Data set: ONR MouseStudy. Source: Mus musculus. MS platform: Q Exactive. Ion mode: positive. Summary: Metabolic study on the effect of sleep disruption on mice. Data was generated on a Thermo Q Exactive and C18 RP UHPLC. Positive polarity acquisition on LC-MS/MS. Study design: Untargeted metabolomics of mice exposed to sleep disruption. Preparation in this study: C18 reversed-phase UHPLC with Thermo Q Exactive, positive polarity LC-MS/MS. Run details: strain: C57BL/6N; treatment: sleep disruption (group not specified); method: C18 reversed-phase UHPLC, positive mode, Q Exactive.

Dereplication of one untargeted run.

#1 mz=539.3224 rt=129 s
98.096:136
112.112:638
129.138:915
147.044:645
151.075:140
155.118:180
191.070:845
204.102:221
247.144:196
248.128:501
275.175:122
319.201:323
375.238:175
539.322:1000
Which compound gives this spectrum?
Ion C30H43N4O5+, likely [M+H]+ of C30H42N4O5; structure open.
Possible structures for C30H42N4O5 [M+H]+ (probability): COc1ccc(C=CC(=O)N2CCCCNCCCNC(c3ccc(O)cc3)CC(=O)NCCC2)cc1OC (in silico), p=0.13; not listed, p=0.87
Assigned peaks: 98.096: C6H12N+; 112.112: C7H14N+; 129.138: C7H17N2+; 147.044: C9H7O2+; 151.075: C9H11O2+; 155.118: C8H15N2O+; 191.070: C11H11O3+; 204.102: C12H14NO2+; 247.144: C14H19N2O2+; 248.128: C14H18NO3+; 275.175: C16H23N2O2+; 319.201: C18H27N2O3+; 375.238: C20H31N4O3+; 539.322: C30H43N4O5+ (precursor)

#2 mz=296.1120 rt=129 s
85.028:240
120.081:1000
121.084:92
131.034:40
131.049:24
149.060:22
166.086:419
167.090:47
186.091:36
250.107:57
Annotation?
Ion C14H18NO6+, likely [M+H]+ of C14H17NO6; structure open. Class: Carboxylic acids and derivatives.
Possible structures for C14H17NO6 [M+H]+ (probability): O=C(CCC(O)C(=O)O)NC(Cc1ccccc1)C(=O)O (in silico), p=0.20; 2-[[(1R)-1-carboxy-2-phenylethyl]amino]pentanedioic acid, O=C(O)CCC(NC(Cc1ccccc1)C(=O)O)C(=O)O, p=0.03; not listed, p=0.77
Assigned peaks: 85.028: C4H5O2+; 120.081: C8H10N+; 131.034: C5H7O4+; 166.086: C9H12NO2+; 250.107: C13H16NO4+

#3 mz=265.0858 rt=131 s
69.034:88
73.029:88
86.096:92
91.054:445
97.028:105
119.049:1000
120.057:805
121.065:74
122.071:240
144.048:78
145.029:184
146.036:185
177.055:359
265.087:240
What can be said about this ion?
The ion is best explained as C17H13O3+.
Assigned peaks: 69.034: C4H5O+; 73.029: C3H5O2+; 91.054: C7H7+; 97.028: C5H5O2+; 119.049: C8H7O+; 120.057: C8H8O+•; 145.029: C9H5O2+; 146.036: C9H6O2+•; 177.055: C10H9O3+; 265.087: C17H13O3+ (precursor)

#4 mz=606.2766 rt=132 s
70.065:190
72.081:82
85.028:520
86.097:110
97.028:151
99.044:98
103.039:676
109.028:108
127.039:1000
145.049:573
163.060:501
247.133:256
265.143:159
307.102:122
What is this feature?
Ion C27H44NO14+, likely [M+NH4]+ of C27H40O14; structure open. Class: Saccharolipids.
Possible structures for C27H40O14 [M+NH4]+ (probability): CC(=CC=CC1(O)C2(C)COC1(C)CC(OC1OC(COC(=O)CC(C)(O)CC(=O)O)C(O)C(O)C1O)C2)C(=O)O, p=0.16; CC(C=CC1(O)C2(C)COC1(C)CC(OC1OC(COC(=O)CC(C)(O)CC(=O)O)C(O)C(O)C1O)C2)=CC(=O)O (in silico), p=0.06; not listed, p=0.78
Assigned peaks: 85.028: C4H5O2+; 97.028: C5H5O2+; 99.044: C5H7O2+; 103.039: C4H7O3+; 109.028: C6H5O2+; 127.039: C6H7O3+; 145.049: C6H9O4+; 163.060: C6H11O5+; 247.133: C15H19O3+; 265.143: C15H21O4+; 307.102: C12H19O9+

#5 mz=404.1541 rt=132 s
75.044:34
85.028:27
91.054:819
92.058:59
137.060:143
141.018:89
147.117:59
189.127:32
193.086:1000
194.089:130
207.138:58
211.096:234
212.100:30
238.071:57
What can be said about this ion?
Ion C17H26NO10+, likely [M+NH4]+ of C17H22O10; structure open. Class: Organooxygen compounds.
Possible structures for C17H22O10 [M+NH4]+ (probability): O=C(Cc1ccccc1)OCC(CO)OC1OC(C(=O)O)C(O)C(O)C1O (in silico), p=0.07; O=C(Cc1ccccc1)OCC(O)COC1OC(C(=O)O)C(O)C(O)C1O (in silico), p=0.04; not listed, p=0.89
Assigned peaks: 91.054: C7H7+; 137.060: C8H9O2+; 141.018: C6H5O4+; 147.117: C11H15+; 193.086: C11H13O3+; 207.138: C13H19O2+; 211.096: C11H15O4+; 238.071: C11H12NO5+

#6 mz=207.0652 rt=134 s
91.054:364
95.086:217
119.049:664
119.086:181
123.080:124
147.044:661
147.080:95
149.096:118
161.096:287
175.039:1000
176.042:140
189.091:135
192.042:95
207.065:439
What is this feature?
The ion is C11H11O4+. Class: Cinnamic acids and derivatives.
Assigned peaks: 91.054: C7H7+; 119.049: C8H7O+; 119.086: C9H11+; 123.080: C8H11O+; 147.044: C9H7O2+; 175.039: C10H7O3+; 207.065: C11H11O4+ (precursor)

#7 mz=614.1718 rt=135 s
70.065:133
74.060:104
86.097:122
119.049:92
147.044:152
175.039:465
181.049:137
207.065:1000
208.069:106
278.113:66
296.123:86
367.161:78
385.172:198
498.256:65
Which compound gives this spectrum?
The ion is C26H32NO16+.
Assigned peaks: 119.049: C8H7O+; 147.044: C9H7O2+; 175.039: C10H7O3+; 181.049: C9H9O4+; 207.065: C11H11O4+

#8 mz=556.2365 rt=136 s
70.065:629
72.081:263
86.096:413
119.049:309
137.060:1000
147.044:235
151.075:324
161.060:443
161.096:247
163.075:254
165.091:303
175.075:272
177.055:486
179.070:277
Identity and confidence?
The ion is C26H38NO12+.
Assigned peaks: 119.049: C8H7O+; 137.060: C8H9O2+; 147.044: C9H7O2+; 151.075: C9H11O2+; 161.060: C10H9O2+; 161.096: C11H13O+; 163.075: C10H11O2+; 165.091: C10H13O2+; 175.075: C11H11O2+; 177.055: C10H9O3+; 179.070: C10H11O3+

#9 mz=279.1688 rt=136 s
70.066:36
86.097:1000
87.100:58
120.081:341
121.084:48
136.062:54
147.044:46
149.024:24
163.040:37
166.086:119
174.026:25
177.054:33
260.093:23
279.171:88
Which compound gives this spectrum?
[M+H]+ of H-Leu-Phe-OH (C15H22N2O3); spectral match. CC(C)CC(N)C(=O)NC(Cc1ccccc1)C(=O)O No standard was run, so an isomer is possible. Belongs to Organic acids and derivatives > Carboxylic acids and derivatives.
Assigned peaks: 70.066: C4H8N+; 86.097: C5H12N+; 120.081: C8H10N+; 149.024: C8H5O3+; 166.086: C9H12NO2+; 279.171: C15H23N2O3+ (precursor)

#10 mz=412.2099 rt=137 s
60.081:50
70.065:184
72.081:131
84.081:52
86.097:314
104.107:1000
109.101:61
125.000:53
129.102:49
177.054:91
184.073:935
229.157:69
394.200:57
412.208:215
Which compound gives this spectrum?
Ion C17H35NO8P+, likely [M+H]+ of C17H34NO8P; structure open.
Assigned peaks: 60.081: C3H10N+; 70.065: C4H8N+; 72.081: C4H10N+; 84.081: C5H10N+; 86.097: C5H12N+; 104.107: C5H14NO+; 109.101: C8H13+; 125.000: C2H6O4P+; 177.054: C10H9O3+; 184.073: C5H15NO4P+; 229.157: C16H21O+; 394.200: C17H33NO7P+; 412.208: C17H35NO8P+ (precursor)

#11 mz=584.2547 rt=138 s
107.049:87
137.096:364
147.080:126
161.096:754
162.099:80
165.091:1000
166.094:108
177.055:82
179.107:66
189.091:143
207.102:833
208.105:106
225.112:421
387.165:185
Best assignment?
Ion C24H42NO15+, likely [M+NH4]+ of C24H38O15; structure open.
Assigned peaks: 107.049: C7H7O+; 137.096: C9H13O+; 147.080: C10H11O+; 161.096: C11H13O+; 165.091: C10H13O2+; 177.055: C10H9O3+; 179.107: C11H15O2+; 189.091: C12H13O2+; 207.102: C12H15O3+; 225.112: C12H17O4+; 387.165: C18H27O9+

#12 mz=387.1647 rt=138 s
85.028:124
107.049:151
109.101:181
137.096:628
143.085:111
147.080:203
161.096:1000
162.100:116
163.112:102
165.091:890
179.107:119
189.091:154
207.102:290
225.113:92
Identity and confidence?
The ion is C18H27O9+.
Assigned peaks: 85.028: C4H5O2+; 107.049: C7H7O+; 109.101: C8H13+; 137.096: C9H13O+; 143.085: C11H11+; 147.080: C10H11O+; 161.096: C11H13O+; 163.112: C11H15O+; 165.091: C10H13O2+; 179.107: C11H15O2+; 189.091: C12H13O2+; 207.102: C12H15O3+; 225.113: C12H17O4+

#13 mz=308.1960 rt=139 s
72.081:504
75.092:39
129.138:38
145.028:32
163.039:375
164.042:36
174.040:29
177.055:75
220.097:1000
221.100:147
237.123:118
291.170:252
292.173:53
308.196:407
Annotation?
The ion is C16H26N3O3+.
Assigned peaks: 72.081: C4H10N+; 163.039: C9H7O3+; 177.055: C10H9O3+; 220.097: C12H14NO3+; 237.123: C12H17N2O3+; 291.170: C16H23N2O3+; 308.196: C16H26N3O3+ (precursor)

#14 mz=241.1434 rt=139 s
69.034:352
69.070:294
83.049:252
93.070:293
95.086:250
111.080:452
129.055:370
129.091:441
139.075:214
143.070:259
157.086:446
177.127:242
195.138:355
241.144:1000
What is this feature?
Ion C13H21O4+, likely [M+H]+ of C13H20O4; structure open.
Assigned peaks: 69.034: C4H5O+; 69.070: C5H9+; 83.049: C5H7O+; 93.070: C7H9+; 95.086: C7H11+; 111.080: C7H11O+; 129.055: C6H9O3+; 129.091: C7H13O2+; 139.075: C8H11O2+; 143.070: C7H11O3+; 157.086: C8H13O3+; 177.127: C12H17O+; 195.138: C12H19O2+; 241.144: C13H21O4+ (precursor)

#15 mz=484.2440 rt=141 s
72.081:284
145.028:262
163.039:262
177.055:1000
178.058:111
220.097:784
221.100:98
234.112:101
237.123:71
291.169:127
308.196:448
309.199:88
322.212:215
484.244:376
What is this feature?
Formula C26H33N3O6, ion [M+H]+. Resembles Caffeoyl,feruloyl-spermidine (COc1cc(C=CC(=O)NCCCCNCCCNC(=O)C=Cc2ccc(O)c(O)c2)ccc1O) but not peak for peak; possibly an isomer. Compound class: Phenylpropanoids and polyketides > Cinnamic acids and derivatives.
Assigned peaks: 163.039: C9H7O3+; 177.055: C10H9O3+; 220.097: C12H14NO3+; 291.169: C16H23N2O3+; 308.196: C16H26N3O3+; 322.212: C17H28N3O3+; 484.244: C26H34N3O6+ (precursor)

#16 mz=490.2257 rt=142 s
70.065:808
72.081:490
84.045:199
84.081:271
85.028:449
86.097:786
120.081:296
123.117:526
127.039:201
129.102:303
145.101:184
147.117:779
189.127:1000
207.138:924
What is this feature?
The ion is C22H36NO11+.
Assigned peaks: 85.028: C4H5O2+; 123.117: C9H15+; 127.039: C6H7O3+; 145.101: C11H13+; 147.117: C11H15+; 189.127: C13H17O+; 207.138: C13H19O2+

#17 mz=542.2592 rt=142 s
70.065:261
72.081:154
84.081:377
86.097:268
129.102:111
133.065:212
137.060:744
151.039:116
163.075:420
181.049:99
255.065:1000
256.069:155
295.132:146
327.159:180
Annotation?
The ion is C26H40NO11+.
Assigned peaks: 133.065: C9H9O+; 137.060: C8H9O2+; 151.039: C8H7O3+; 163.075: C10H11O2+; 181.049: C9H9O4+; 255.065: C15H11O4+; 295.132: C19H19O3+

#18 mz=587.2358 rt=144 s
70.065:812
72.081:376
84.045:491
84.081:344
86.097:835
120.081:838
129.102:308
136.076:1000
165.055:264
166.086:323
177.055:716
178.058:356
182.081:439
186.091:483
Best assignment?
Ion C28H35N4O10+, likely [M+H]+ of C28H34N4O10; structure open.
Assigned peaks: 70.065: C4H8N+; 72.081: C4H10N+; 84.045: C4H6NO+; 84.081: C5H10N+; 86.097: C5H12N+; 120.081: C8H10N+; 129.102: C6H13N2O+; 136.076: C8H10NO+; 165.055: C9H9O3+; 166.086: C9H12NO2+; 177.055: C10H9O3+; 182.081: C9H12NO3+; 186.091: C12H12NO+

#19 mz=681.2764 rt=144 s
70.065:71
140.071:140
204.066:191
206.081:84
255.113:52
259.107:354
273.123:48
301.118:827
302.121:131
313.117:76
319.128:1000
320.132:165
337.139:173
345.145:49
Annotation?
Not annotated.

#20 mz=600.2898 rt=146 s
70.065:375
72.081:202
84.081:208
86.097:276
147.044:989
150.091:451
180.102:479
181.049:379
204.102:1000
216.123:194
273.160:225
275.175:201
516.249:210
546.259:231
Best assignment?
Ion C31H42N3O9+, likely [M+H]+ of C31H41N3O9; structure open.
Possible structures for C31H41N3O9 [M+H]+ (probability): O=C(C=Cc1ccc(O)cc1)NCCCN(CCCCNCC(=O)C(O)C(O)C(O)CO)C(=O)C=Cc1ccc(O)cc1 (in silico), p=0.14; not listed, p=0.86
Assigned peaks: 70.065: C4H8N+; 72.081: C4H10N+; 84.081: C5H10N+; 86.097: C5H12N+; 147.044: C9H7O2+; 150.091: C9H12NO+; 180.102: C10H14NO2+; 181.049: C9H9O4+; 204.102: C12H14NO2+; 216.123: C10H18NO4+; 273.160: C16H21N2O2+; 275.175: C16H23N2O2+; 516.249: C30H34N3O5+; 546.259: C31H36N3O6+

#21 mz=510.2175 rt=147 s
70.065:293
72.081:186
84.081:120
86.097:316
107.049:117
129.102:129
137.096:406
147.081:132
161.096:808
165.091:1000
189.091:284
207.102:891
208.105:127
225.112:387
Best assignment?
The ion is C21H36NO13+.
Assigned peaks: 107.049: C7H7O+; 137.096: C9H13O+; 147.081: C10H11O+; 161.096: C11H13O+; 165.091: C10H13O2+; 189.091: C12H13O2+; 207.102: C12H15O3+; 225.112: C12H17O4+

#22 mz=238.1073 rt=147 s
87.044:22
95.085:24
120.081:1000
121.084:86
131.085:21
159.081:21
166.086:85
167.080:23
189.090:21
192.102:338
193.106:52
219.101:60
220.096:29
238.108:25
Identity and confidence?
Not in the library, but it fragments like a known compound (C=CC(=O)NC(Cc1ccccc1)C(=O)O) offset by +18.0106 = +H2O. Ion formula C12H16NO4+. The formula is firmer than the structure.
Assigned peaks: 87.044: C4H7O2+; 120.081: C8H10N+; 166.086: C9H12NO2+; 192.102: C11H14NO2+; 220.096: C12H14NO3+; 238.108: C12H16NO4+ (precursor)

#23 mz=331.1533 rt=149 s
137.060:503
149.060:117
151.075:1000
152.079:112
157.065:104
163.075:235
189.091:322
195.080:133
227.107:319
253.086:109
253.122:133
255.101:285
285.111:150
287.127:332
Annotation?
The ion is C19H23O5+.
Assigned peaks: 137.060: C8H9O2+; 149.060: C9H9O2+; 151.075: C9H11O2+; 157.065: C11H9O+; 163.075: C10H11O2+; 189.091: C12H13O2+; 195.080: C14H11O+; 227.107: C15H15O2+; 253.086: C16H13O3+; 253.122: C17H17O2+; 255.101: C16H15O3+; 285.111: C17H17O4+; 287.127: C17H19O4+

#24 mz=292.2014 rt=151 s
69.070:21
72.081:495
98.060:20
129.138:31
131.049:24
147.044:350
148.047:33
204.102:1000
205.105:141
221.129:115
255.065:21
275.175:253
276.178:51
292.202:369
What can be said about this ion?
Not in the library, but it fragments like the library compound (NCCCCNCCCNC(=O)C=Cc1ccccc1) offset by +15.9949 = +O. Ion C16H26N3O2+, neutral C16H25N3O2. Suggests an extra oxygen (hydroxylated or oxidized form).
Assigned peaks: 72.081: C4H10N+; 131.049: C9H7O+; 147.044: C9H7O2+; 204.102: C12H14NO2+; 221.129: C12H17N2O2+; 275.175: C16H23N2O2+; 292.202: C16H26N3O2+ (precursor)

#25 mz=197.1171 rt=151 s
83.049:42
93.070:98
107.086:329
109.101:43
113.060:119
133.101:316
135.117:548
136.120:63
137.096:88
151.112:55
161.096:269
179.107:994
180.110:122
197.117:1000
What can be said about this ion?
Loliolide, C11H16O3, [M+H]+, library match (level 2). SMILES CC1(C)CC(O)CC2(C)OC(=O)C=C12. Class: Organoheterocyclic compounds > Benzofurans.
Assigned peaks: 83.049: C5H7O+; 93.070: C7H9+; 107.086: C8H11+; 109.101: C8H13+; 113.060: C6H9O2+; 133.101: C10H13+; 135.117: C10H15+; 137.096: C9H13O+; 151.112: C10H15O+; 161.096: C11H13O+; 179.107: C11H15O2+; 197.117: C11H17O3+ (precursor)

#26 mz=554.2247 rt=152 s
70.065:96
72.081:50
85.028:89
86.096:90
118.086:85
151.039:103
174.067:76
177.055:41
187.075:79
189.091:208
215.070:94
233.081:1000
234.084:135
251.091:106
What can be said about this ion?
The ion is C26H36NO12+. Class: Lignan glycosides.
Assigned peaks: 85.028: C4H5O2+; 151.039: C8H7O3+; 177.055: C10H9O3+; 187.075: C12H11O2+; 189.091: C12H13O2+; 215.070: C13H11O3+; 233.081: C13H13O4+; 251.091: C13H15O5+

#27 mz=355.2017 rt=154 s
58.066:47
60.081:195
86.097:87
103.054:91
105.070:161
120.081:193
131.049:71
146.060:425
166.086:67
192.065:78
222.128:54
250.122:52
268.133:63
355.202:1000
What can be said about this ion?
The ion is C21H27N2O3+. Class: Carboxylic acids and derivatives.
Assigned peaks: 58.066: C3H8N+; 60.081: C3H10N+; 86.097: C5H12N+; 103.054: C8H7+; 105.070: C8H9+; 120.081: C8H10N+; 131.049: C9H7O+; 146.060: C9H8NO+; 166.086: C9H12NO2+; 192.065: C10H10NO3+; 222.128: C16H16N+; 250.122: C17H16NO+; 268.133: C17H18NO2+; 355.202: C21H27N2O3+ (precursor)

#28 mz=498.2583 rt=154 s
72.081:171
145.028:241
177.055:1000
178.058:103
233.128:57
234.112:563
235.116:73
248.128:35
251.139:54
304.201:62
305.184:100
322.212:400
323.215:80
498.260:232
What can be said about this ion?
[M+H]+ of Di-feruloyl-spermidine (C27H35N3O6); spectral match. COc1cc(C=CC(=O)NCCCCNCCCNC(=O)C=Cc2ccc(O)c(OC)c2)ccc1O. Compound class: Phenols.
Assigned peaks: 145.028: C9H5O2+; 177.055: C10H9O3+ feruloyl acylium; 234.112: C13H16NO3+ (*CCCNC(=O)C=Cc1ccc(O)c(OC)c1); 322.212: C17H28N3O3+; 498.260: C27H36N3O6+ (precursor)

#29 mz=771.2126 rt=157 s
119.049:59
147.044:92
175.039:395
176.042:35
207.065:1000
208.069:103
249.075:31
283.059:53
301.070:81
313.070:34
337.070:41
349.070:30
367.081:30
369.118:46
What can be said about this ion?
The ion is C37H39O18+. Class: Flavonoids.
Assigned peaks: 119.049: C8H7O+; 147.044: C9H7O2+; 175.039: C10H7O3+; 207.065: C11H11O4+; 283.059: C16H11O5+; 301.070: C16H13O6+; 337.070: C19H13O6+; 369.118: C17H21O9+

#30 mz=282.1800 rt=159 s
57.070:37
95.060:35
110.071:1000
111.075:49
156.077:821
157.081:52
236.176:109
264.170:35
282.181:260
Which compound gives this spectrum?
[M+H]+ of C14H23N3O3; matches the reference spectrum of CCCCCCCC(=O)NC(Cc1c[nH]cn1)C(=O)O. Alternative with the same formula: His-C8:0 (CCCCCCCC(=O)NC(Cc1ncc[nH]1)C(=O)O).
Assigned peaks: 95.060: C5H7N2+; 110.071: C5H8N3+; 156.077: C6H10N3O2+; 236.176: C13H22N3O+; 264.170: C14H22N3O2+; 282.181: C14H24N3O3+ (precursor)
